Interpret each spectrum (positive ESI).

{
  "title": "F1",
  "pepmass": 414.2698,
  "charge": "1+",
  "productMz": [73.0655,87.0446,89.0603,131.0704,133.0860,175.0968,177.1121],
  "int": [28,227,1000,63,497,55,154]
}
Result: Ion formula C18H40NO9+; adduct and structure open. (p = 0.99). CE 27.5.
Structure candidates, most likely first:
C=COCCOCCOCCOCCOCCOCCOCCOCCO as [M+NH4]+, p=45%
NCCOCCOCCOCCOCCOCCOCCOCCOCCO as [M+H]+, p=21%
CCCC(=O)OCCOCCOCCOCCOCCOCCOCCO as [M+NH4]+, p=4%
not listed, p=30%
Fragment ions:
87.0446 C4H7O2+
89.0603 C4H9O2+
131.0704 C6H11O3+
133.0860 C6H13O3+
175.0968 C8H15O4+
177.1121 C8H17O4+

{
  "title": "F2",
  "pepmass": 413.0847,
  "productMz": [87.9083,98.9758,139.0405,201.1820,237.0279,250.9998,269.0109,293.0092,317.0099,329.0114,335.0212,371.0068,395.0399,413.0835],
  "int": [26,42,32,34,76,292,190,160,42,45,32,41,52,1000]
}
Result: No annotation. CE 27.5.

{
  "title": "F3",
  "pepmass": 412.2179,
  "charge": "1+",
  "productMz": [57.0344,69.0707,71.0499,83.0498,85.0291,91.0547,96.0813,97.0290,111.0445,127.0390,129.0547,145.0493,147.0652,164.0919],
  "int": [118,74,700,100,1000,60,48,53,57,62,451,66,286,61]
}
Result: Ion C17H34NO10+, likely [M+NH4]+ of C17H30O10; structure open. (p = 0.98). CE 27.5.
Structure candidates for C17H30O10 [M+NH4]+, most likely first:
C=C(C)CCOC1OC(COC2OC(C)C(O)C(O)C2O)C(O)C(O)C1O (in silico), p=11%
C=CC(C)(C)OC1OC(COC2OC(C)C(O)C(O)C2O)C(O)C(O)C1O, p=6%
C=C(C)CCOC1OC(CO)C(O)C(O)C1OC1OC(C)C(O)C(O)C1O (in silico), p=4%
not listed, p=79%
Fragment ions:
57.0344 C3H5O+
69.0707 C5H9+
71.0499 C4H7O+
83.0498 C5H7O+
85.0291 C4H5O2+
91.0547 C7H7+
97.0290 C5H5O2+
111.0445 C6H7O2+
127.0390 C6H7O3+
129.0547 C6H9O3+
145.0493 C6H9O4+
147.0652 C6H11O4+
164.0919 C6H14NO4+

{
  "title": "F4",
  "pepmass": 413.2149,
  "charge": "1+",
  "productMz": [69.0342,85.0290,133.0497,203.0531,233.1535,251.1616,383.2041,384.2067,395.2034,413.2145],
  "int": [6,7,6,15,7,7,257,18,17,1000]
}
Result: Ion C19H34NaO8+, likely [M+Na]+ of C19H34O8; structure open. (p = 0.97). CE 27.5.
Fragment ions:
203.0531 C6H12NaO6+
383.2041 C18H32NaO7+ loss of CH2O
395.2034 C19H32NaO7+ loss of H2O
413.2145 precursor

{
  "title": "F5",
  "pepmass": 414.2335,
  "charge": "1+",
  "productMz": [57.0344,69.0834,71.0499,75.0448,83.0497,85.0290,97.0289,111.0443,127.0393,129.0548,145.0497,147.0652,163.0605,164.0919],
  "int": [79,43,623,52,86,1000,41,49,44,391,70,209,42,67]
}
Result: Ion C17H36NO10+, likely [M+NH4]+ of C17H32O10; structure open. (p = 0.97). CE 27.5.
Fragment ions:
57.0344 C3H5O+
71.0499 C4H7O+
75.0448 C3H7O2+
83.0497 C5H7O+
85.0290 C4H5O2+
97.0289 C5H5O2+
111.0443 C6H7O2+
127.0393 C6H7O3+
129.0548 C6H9O3+
145.0497 C6H9O4+
147.0652 C6H11O4+
163.0605 C6H11O5+
164.0919 C6H14NO4+

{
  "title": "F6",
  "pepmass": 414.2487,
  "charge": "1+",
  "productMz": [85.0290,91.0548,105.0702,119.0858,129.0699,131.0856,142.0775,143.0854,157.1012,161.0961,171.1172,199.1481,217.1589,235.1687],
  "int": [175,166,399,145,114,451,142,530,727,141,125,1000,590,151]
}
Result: Ion C21H36NO7+, likely [M+NH4]+ of C21H32O7; structure open. (p = 0.98). CE 27.5.
Fragment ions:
85.0290 C4H5O2+
91.0548 C7H7+
105.0702 C8H9+
119.0858 C9H11+
129.0699 C10H9+
131.0856 C10H11+
142.0775 C11H10+•
143.0854 C11H11+
157.1012 C12H13+
161.0961 C11H13O+
171.1172 C13H15+
199.1481 C15H19+
217.1589 C15H21O+
235.1687 C15H23O2+

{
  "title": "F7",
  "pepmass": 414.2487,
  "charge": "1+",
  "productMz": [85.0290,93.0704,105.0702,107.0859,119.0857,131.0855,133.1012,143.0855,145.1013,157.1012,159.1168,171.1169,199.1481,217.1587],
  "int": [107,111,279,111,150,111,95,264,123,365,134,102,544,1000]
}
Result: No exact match. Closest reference: a known compound, C=CC1(C)CC(O)C2C(C)C(=O)OC2C1C(C)=COC1OC(CO)C(O)C(O)C1O ([M+NH4]+ 446.2385), shifted by -31.9898 (-O2). Ion C21H36NO7+, neutral C21H32O7. The scaffold is a hypothesis. CE 27.5.
Fragment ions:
85.0290 C4H5O2+
93.0704 C7H9+
105.0702 C8H9+
107.0859 C8H11+
119.0857 C9H11+
131.0855 C10H11+
133.1012 C10H13+
143.0855 C11H11+
145.1013 C11H13+
157.1012 C12H13+
159.1168 C12H15+
199.1481 C15H19+
217.1587 C15H21O+

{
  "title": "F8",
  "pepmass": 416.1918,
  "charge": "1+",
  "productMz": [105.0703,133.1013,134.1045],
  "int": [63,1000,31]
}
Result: Ion C19H30NO9+, likely [M+NH4]+ of C19H26O9; structure open. (p = 0.99). CE 27.5.
Structure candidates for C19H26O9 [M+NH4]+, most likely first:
CC(C)c1ccc(COC2OC(COC(=O)CC(=O)O)C(O)C(O)C2O)cc1 (in silico), p=16%
not listed, p=84%
Fragment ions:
105.0703 C8H9+
133.1013 C10H13+

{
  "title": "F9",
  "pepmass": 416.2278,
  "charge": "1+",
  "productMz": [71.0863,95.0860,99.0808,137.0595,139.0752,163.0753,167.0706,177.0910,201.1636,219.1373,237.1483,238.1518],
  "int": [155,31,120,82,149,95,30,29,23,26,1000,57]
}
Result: Ion C20H34NO8+, likely [M+NH4]+ of C20H30O8; structure open. (p = 0.95). CE 27.5.
Fragment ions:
71.0863 C5H11+
99.0808 C6H11O+
137.0595 C8H9O2+
139.0752 C8H11O2+
163.0753 C10H11O2+
237.1483 C14H21O3+

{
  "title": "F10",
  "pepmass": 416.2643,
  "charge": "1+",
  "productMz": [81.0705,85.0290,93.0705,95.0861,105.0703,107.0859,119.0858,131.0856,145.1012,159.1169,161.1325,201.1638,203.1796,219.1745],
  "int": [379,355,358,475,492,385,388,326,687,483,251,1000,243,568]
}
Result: Ion C21H38NO7+, likely [M+NH4]+ of C21H34O7; structure open. (p = 0.98). CE 27.5.
Fragment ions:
81.0705 C6H9+
85.0290 C4H5O2+
93.0705 C7H9+
95.0861 C7H11+
105.0703 C8H9+
107.0859 C8H11+
119.0858 C9H11+
131.0856 C10H11+
145.1012 C11H13+
159.1169 C12H15+
161.1325 C12H17+
201.1638 C15H21+
203.1796 C15H23+
219.1745 C15H23O+

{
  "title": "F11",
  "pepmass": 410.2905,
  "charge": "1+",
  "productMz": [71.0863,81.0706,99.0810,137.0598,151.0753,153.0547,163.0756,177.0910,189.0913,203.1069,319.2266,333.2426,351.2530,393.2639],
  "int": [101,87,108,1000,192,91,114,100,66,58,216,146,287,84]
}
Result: Ion formula C23H40NO5+; adduct and structure open. (p = 0.99). CE 27.5.
Fragment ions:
71.0863 C5H11+
81.0706 C6H9+
99.0810 C6H11O+
137.0598 C8H9O2+
151.0753 C9H11O2+
153.0547 C8H9O3+
163.0756 C10H11O2+
177.0910 C11H13O2+
189.0913 C12H13O2+
203.1069 C13H15O2+
319.2266 C20H31O3+ loss of C3H9NO2
333.2426 C21H33O3+ loss of C2H7NO2
351.2530 C21H35O4+ loss of C2H5NO
393.2639 C23H37O5+ loss of NH3

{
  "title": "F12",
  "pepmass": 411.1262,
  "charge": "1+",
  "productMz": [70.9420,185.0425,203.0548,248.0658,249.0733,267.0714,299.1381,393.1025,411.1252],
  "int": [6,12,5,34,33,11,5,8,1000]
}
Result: Ion C17H24NaO10+, likely [M+Na]+ of C17H24O10; structure open. (p = 0.94). CE 27.5.
Fragment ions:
185.0425 C6H10NaO5+
203.0548 C8H11O6+
248.0658 C11H13NaO5+•
249.0733 C11H14NaO5+
267.0714 C9H15O9+
411.1252 precursor

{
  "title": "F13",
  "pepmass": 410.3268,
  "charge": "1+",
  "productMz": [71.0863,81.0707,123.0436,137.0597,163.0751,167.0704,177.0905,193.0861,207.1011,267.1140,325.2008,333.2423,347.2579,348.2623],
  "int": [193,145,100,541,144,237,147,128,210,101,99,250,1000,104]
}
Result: Best ion formula, uncertain: C24H44NO4+. (p = 0.85). CE 27.5.
Fragment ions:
71.0863 C5H11+
81.0707 C6H9+
123.0436 C7H7O2+
137.0597 C8H9O2+
163.0751 C10H11O2+
167.0704 C9H11O3+
177.0905 C11H13O2+
193.0861 C11H13O3+
207.1011 C12H15O3+
333.2423 C21H33O3+ loss of C3H11NO
347.2579 C22H35O3+ loss of C2H9NO

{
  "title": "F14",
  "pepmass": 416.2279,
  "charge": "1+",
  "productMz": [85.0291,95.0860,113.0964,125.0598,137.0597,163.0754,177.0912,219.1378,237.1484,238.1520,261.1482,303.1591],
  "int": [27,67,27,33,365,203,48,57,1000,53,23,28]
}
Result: Ion C20H34NO8+, likely [M+NH4]+ of C20H30O8; structure open. (p = 0.98). CE 27.5.
Fragment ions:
95.0860 C7H11+
137.0597 C8H9O2+
163.0754 C10H11O2+
177.0912 C11H13O2+
219.1378 C14H19O2+
237.1484 C14H21O3+

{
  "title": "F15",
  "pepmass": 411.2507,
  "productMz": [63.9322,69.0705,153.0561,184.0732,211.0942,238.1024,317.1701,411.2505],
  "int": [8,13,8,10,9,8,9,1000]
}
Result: Unknown. CE 27.5.

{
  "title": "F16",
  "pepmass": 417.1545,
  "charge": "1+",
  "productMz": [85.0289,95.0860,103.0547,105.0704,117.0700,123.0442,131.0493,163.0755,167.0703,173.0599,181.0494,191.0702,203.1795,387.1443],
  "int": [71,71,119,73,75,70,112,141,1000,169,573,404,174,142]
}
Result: Ion formula C22H25O8+; adduct and structure open. (p = 0.98). CE 27.5.
Fragment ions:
85.0289 C4H5O2+
95.0860 C7H11+
103.0547 C8H7+
105.0704 C8H9+
117.0700 C9H9+
123.0442 C7H7O2+
131.0493 C9H7O+
163.0755 C10H11O2+
167.0703 C9H11O3+
173.0599 C11H9O2+
181.0494 C9H9O4+
191.0702 C11H11O3+
387.1443 C21H23O7+ loss of CH2O

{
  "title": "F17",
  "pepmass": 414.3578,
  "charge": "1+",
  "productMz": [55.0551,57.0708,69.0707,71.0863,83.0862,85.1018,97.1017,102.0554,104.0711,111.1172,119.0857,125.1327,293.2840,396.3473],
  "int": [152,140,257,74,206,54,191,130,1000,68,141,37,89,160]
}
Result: Ion formula C24H48NO4+; adduct and structure open. (p = 1.00). CE 27.5.
Fragment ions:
55.0551 C4H7+
57.0708 C4H9+
69.0707 C5H9+
71.0863 C5H11+
83.0862 C6H11+
85.1018 C6H13+
97.1017 C7H13+
102.0554 C4H8NO2+
104.0711 C4H10NO2+
111.1172 C8H15+
119.0857 C9H11+
293.2840 C20H37O+
396.3473 C24H46NO3+ loss of H2O

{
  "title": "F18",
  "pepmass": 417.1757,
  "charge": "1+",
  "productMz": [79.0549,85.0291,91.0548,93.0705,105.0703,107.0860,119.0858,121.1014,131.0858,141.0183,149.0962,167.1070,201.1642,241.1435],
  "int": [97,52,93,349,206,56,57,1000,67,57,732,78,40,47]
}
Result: Ion formula C19H29O10+; adduct and structure open. (p = 1.00). CE 27.5.
Fragment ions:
79.0549 C6H7+
85.0291 C4H5O2+
91.0548 C7H7+
93.0705 C7H9+
105.0703 C8H9+
107.0860 C8H11+
119.0858 C9H11+
121.1014 C9H13+
131.0858 C10H11+
141.0183 C6H5O4+
149.0962 C10H13O+
167.1070 C10H15O2+
201.1642 C15H21+
241.1435 C13H21O4+

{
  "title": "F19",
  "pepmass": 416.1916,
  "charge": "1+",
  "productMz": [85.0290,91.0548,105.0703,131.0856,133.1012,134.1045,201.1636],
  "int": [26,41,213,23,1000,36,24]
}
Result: Ion C19H30NO9+, likely [M+NH4]+ of C19H26O9; structure open. (p = 0.97). CE 27.5.
Structure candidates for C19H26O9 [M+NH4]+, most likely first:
CC(C)c1ccc(COC2OC(COC(=O)CC(=O)O)C(O)C(O)C2O)cc1 (in silico), p=16%
not listed, p=84%
Fragment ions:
91.0548 C7H7+
105.0703 C8H9+
133.1012 C10H13+

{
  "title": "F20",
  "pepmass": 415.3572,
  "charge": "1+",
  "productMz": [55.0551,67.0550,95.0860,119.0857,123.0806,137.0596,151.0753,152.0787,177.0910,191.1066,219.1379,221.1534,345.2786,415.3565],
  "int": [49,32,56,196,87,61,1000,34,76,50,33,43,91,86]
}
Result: Ion formula C28H47O2+; adduct and structure open. (p = 0.94). CE 27.5.
Structure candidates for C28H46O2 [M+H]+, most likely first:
CC(C)=CCCC(C)CCCC(C)CCCC1(C)CCc2cc(O)c(C)c(C)c2O1, p=23%
CC(=CCCC1(C)CCc2c(C)c(O)cc(C)c2O1)CCCC(C)CCCC(C)C, p=16%
CC(=CCC1=C(C)C(=O)C=C(C)C1=O)CCCC(C)CCCC(C)CCCC(C)C, p=3%
not listed, p=58%
Fragment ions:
55.0551 C4H7+
95.0860 C7H11+
119.0857 C9H11+
123.0806 C8H11O+
137.0596 C8H9O2+
151.0753 C9H11O2+
177.0910 C11H13O2+
191.1066 C12H15O2+
221.1534 C14H21O2+
345.2786 C23H37O2+ loss of C5H10
415.3565 precursor

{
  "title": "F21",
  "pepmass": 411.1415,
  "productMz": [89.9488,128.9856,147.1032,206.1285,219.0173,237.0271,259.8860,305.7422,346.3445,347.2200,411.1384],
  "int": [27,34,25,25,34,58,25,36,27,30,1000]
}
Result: No annotation. CE 27.5.

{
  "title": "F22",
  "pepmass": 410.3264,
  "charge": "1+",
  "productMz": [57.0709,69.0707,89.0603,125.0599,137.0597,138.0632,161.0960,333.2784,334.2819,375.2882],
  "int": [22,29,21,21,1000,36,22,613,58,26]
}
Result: Ion C24H44NO4+, likely [M+NH4]+ of C24H40O4; structure open. (p = 0.99). CE 27.5.
Structure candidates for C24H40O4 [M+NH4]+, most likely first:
CCCCCCCCCCCCCC(Cc1cc(O)cc(OC)c1)OC(C)=O (in silico), p=17%
CCCCCCCCCCCCCC(O)Cc1cc(OC)cc(OC(C)=O)c1 (in silico), p=5%
not listed, p=78%
Fragment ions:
137.0597 C8H9O2+
333.2784 C22H37O2+ loss of C2H7NO2

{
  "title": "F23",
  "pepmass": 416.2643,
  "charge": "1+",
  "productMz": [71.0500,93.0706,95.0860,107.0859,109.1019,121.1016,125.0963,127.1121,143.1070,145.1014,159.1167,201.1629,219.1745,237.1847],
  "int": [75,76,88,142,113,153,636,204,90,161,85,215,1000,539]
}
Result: Ion C21H38NO7+, likely [M+NH4]+ of C21H34O7; structure open. (p = 0.99). CE 27.5.
Fragment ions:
71.0500 C4H7O+
93.0706 C7H9+
95.0860 C7H11+
107.0859 C8H11+
109.1019 C8H13+
121.1016 C9H13+
125.0963 C8H13O+
127.1121 C8H15O+
143.1070 C8H15O2+
145.1014 C11H13+
159.1167 C12H15+
219.1745 C15H23O+
237.1847 C15H25O2+

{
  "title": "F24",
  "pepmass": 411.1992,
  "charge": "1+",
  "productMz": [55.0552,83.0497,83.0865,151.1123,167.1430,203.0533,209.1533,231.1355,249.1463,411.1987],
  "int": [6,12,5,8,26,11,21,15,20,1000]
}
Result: Ion C19H32NaO8+, likely [M+Na]+ of C19H32O8; structure open. (p = 0.98). CE 27.5.
Fragment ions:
55.0552 C4H7+
83.0497 C5H7O+
83.0865 C6H11+
151.1123 C10H15O+
167.1430 C11H19O+
203.0533 C6H12NaO6+
209.1533 C13H21O2+
231.1355 C13H20NaO2+
249.1463 C13H22NaO3+
411.1987 precursor

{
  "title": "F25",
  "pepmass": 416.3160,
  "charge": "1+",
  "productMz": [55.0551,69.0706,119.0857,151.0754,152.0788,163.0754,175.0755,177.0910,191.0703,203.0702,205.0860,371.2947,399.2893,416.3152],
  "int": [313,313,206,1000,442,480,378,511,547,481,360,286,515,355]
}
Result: Ion formula C26H42NO3+; adduct and structure open. (p = 0.97). CE 27.5.
Fragment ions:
55.0551 C4H7+
69.0706 C5H9+
119.0857 C9H11+
151.0754 C9H11O2+
163.0754 C10H11O2+
175.0755 C11H11O2+
177.0910 C11H13O2+
191.0703 C11H11O3+
203.0702 C12H11O3+
205.0860 C12H13O3+
371.2947 C25H39O2+ loss of CH3NO
399.2893 C26H39O3+ loss of NH3
416.3152 precursor

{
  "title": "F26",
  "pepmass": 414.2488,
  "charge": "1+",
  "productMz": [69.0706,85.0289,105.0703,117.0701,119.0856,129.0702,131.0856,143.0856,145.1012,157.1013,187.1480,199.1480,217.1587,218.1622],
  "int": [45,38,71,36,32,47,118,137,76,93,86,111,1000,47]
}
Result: Ion C21H36NO7+, likely [M+NH4]+ of C21H32O7; structure open. (p = 0.99). CE 27.5.
Fragment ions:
69.0706 C5H9+
105.0703 C8H9+
129.0702 C10H9+
131.0856 C10H11+
143.0856 C11H11+
145.1012 C11H13+
157.1013 C12H13+
187.1480 C14H19+
199.1480 C15H19+
217.1587 C15H21O+

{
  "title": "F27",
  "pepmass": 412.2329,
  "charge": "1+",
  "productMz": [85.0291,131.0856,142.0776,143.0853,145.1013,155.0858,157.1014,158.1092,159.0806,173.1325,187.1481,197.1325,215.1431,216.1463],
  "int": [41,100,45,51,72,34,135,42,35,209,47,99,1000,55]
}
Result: Ion C21H34NO7+, likely [M+NH4]+ of C21H30O7; structure open. (p = 0.97). CE 27.5.
Fragment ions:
85.0291 C4H5O2+
131.0856 C10H11+
143.0853 C11H11+
145.1013 C11H13+
157.1014 C12H13+
173.1325 C13H17+
187.1481 C14H19+
197.1325 C15H17+
215.1431 C15H19O+

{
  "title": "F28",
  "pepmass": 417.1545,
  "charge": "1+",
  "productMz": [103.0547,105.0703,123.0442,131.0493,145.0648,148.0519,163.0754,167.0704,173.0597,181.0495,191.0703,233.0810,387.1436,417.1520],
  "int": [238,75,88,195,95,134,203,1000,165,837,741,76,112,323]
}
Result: Ion formula C22H25O8+; adduct and structure open. (p = 1.00). CE 27.5.
Fragment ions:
103.0547 C8H7+
105.0703 C8H9+
123.0442 C7H7O2+
131.0493 C9H7O+
145.0648 C10H9O+
148.0519 C9H8O2+•
163.0754 C10H11O2+
167.0704 C9H11O3+
173.0597 C11H9O2+
181.0495 C9H9O4+
191.0703 C11H11O3+
233.0810 C13H13O4+
387.1436 C21H23O7+ loss of CH2O
417.1520 precursor

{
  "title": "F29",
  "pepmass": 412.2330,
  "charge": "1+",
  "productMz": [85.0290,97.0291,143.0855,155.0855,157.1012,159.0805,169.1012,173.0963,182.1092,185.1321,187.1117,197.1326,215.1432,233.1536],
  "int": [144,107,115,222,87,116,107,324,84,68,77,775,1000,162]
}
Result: Ion C21H34NO7+, likely [M+NH4]+ of C21H30O7; structure open. (p = 0.97). CE 27.5.
Fragment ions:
85.0290 C4H5O2+
97.0291 C5H5O2+
143.0855 C11H11+
155.0855 C12H11+
157.1012 C12H13+
159.0805 C11H11O+
169.1012 C13H13+
173.0963 C12H13O+
185.1321 C14H17+
187.1117 C13H15O+
197.1326 C15H17+
215.1432 C15H19O+
233.1536 C15H21O2+

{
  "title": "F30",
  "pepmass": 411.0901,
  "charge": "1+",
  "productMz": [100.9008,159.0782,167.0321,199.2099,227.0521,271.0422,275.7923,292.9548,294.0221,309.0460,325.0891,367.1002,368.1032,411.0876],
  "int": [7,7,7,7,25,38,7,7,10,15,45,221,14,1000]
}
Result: Ion C16H20NaO11+, likely [M+Na]+ of C16H20O11; structure open. (p = 0.94). CE 27.5.
Structure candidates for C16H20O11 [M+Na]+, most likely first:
COc1cc(OC2OC(COC(=O)CC(=O)O)C(O)C(O)C2O)ccc1O (in silico), p=6%
COc1cc(O)ccc1OC1OC(COC(=O)CC(=O)O)C(O)C(O)C1O (in silico), p=4%
not listed, p=90%
Fragment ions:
227.0521 C8H12NaO6+
271.0422 C9H12NaO8+
309.0460 C10H13O11+
325.0891 C13H18NaO8+ loss of C3H2O3
367.1002 C15H20NaO9+ loss of CO2
411.0876 precursor

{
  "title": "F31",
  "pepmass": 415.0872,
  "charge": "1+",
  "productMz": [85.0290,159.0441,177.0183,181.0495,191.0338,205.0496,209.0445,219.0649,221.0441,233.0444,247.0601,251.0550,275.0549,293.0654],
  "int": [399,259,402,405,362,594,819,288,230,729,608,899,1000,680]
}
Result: Ion formula C17H19O12+; adduct and structure open. (p = 1.00). CE 27.5.
Fragment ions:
85.0290 C4H5O2+
159.0441 C10H7O2+
177.0183 C9H5O4+
181.0495 C9H9O4+
191.0338 C10H7O4+
205.0496 C11H9O4+
209.0445 C10H9O5+
219.0649 C12H11O4+
221.0441 C11H9O5+
233.0444 C12H9O5+
247.0601 C13H11O5+
251.0550 C12H11O6+
275.0549 C14H11O6+
293.0654 C14H13O7+

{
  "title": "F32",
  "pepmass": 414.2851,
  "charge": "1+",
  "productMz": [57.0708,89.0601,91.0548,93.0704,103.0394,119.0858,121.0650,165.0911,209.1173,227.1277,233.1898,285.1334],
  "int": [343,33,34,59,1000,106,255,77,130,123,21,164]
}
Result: Ion C22H40NO6+, likely [M+NH4]+ of C22H36O6; structure open. (p = 0.99). CE 27.5.
Structure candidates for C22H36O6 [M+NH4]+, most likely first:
CC(C)(C)CC(C)(C)c1ccc(OCCOCCOCCOCC(=O)O)cc1 (in silico), p=20%
CCCCCC(C)(C)c1ccc(OCCOCCOCCOCC(=O)O)cc1, p=3%
not listed, p=77%
Fragment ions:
57.0708 C4H9+
93.0704 C7H9+
103.0394 C4H7O3+
119.0858 C9H11+
121.0650 C8H9O+
165.0911 C10H13O2+
209.1173 C12H17O3+
227.1277 C12H19O4+
285.1334 C14H21O6+

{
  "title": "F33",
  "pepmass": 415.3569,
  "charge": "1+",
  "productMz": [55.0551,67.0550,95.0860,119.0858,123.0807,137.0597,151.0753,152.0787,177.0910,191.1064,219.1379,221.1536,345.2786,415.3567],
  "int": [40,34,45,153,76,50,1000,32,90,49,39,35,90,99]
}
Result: Best ion formula, uncertain: C28H47O2+. (p = 0.74). CE 27.5.
Fragment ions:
55.0551 C4H7+
95.0860 C7H11+
119.0858 C9H11+
123.0807 C8H11O+
137.0597 C8H9O2+
151.0753 C9H11O2+
177.0910 C11H13O2+
191.1064 C12H15O2+
345.2786 C23H37O2+ loss of C5H10
415.3567 precursor

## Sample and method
Species named by the depositors: Ardisia japonica
Acquired on: Q Exactive
Title: Reference metabolome of Ardisia japonica, several tissues, redundant spectra removed
